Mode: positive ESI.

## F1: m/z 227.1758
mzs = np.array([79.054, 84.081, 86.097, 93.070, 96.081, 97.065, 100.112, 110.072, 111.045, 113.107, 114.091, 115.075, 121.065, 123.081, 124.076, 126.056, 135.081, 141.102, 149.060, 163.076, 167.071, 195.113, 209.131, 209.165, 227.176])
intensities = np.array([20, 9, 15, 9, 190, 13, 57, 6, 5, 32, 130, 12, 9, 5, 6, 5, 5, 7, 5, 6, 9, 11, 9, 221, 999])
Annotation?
Composition C12H23N2O2+; not identified further. RT = 143 s.
Peaks: 227.176 C12H23N2O2+ (precursor) | 209.165 C12H21N2O+ | 121.065 C8H9O+ | 115.075 C6H11O2+ | 114.091 C6H12NO+ | 113.107 C6H13N2+ | 100.112 C6H14N+ | 97.065 C6H9O+ | 96.081 C6H10N+ | 93.070 C7H9+ | 86.097 C5H12N+ | 84.081 C5H10N+ | 79.054 C6H7+

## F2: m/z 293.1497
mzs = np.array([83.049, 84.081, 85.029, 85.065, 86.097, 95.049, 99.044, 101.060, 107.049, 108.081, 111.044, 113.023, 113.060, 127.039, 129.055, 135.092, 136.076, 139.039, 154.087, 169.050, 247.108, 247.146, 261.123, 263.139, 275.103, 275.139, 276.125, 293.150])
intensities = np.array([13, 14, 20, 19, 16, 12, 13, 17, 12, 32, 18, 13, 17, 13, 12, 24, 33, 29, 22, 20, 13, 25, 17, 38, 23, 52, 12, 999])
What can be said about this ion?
Ion formula probably C15H21N2O4+. RT = 144 s.
Peaks: 293.150 C15H21N2O4+ (precursor) | 275.139 C15H19N2O3+ | 263.139 C14H19N2O3+ | 261.123 C14H17N2O3+ | 247.108 C13H15N2O3+ | 169.050 C8H9O4+ | 154.087 C8H12NO2+ | 139.039 C7H7O3+ | 136.076 C8H10NO+ | 135.092 C8H11N2+ | 129.055 C6H9O3+ | 127.039 C6H7O3+ | 113.060 C6H9O2+ | 113.023 C5H5O3+ | 111.044 C6H7O2+ | 108.081 C7H10N+ | 107.049 C7H7O+ | 101.060 C5H9O2+ | 99.044 C5H7O2+ | 95.049 C6H7O+ | 86.097 C5H12N+ | 85.065 C5H9O+ | 85.029 C4H5O2+ | 84.081 C5H10N+ | 83.049 C5H7O+

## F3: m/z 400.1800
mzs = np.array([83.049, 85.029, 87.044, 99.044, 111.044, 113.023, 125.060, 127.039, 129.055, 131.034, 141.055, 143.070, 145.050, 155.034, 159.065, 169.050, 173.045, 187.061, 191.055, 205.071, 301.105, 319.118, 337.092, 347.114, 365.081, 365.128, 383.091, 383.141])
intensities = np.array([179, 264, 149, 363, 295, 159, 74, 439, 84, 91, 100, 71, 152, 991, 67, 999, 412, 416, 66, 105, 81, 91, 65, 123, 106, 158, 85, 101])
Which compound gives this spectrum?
Likely formula C15H26O11 ([M+NH4]+, ion C15H30NO11+). Likely class: Organooxygen compounds. RT = 146 s.
Peaks: 205.071 C8H13O6+ | 191.055 C7H11O6+ | 187.061 C8H11O5+ | 173.045 C7H9O5+ | 169.050 C8H9O4+ | 159.065 C7H11O4+ | 155.034 C7H7O4+ | 145.050 C6H9O4+ | 143.070 C7H11O3+ | 141.055 C7H9O3+ | 131.034 C5H7O4+ | 129.055 C6H9O3+ | 127.039 C6H7O3+ | 125.060 C7H9O2+ | 113.023 C5H5O3+ | 111.044 C6H7O2+ | 99.044 C5H7O2+ | 87.044 C4H7O2+ | 85.029 C4H5O2+ | 83.049 C5H7O+

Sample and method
Source given for the study: environmental samples
MS platform: Q Exactive
Extract: solid-phase extraction (PPL)
Material: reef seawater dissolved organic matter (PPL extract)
Setting: coral reef, Moorea
Project: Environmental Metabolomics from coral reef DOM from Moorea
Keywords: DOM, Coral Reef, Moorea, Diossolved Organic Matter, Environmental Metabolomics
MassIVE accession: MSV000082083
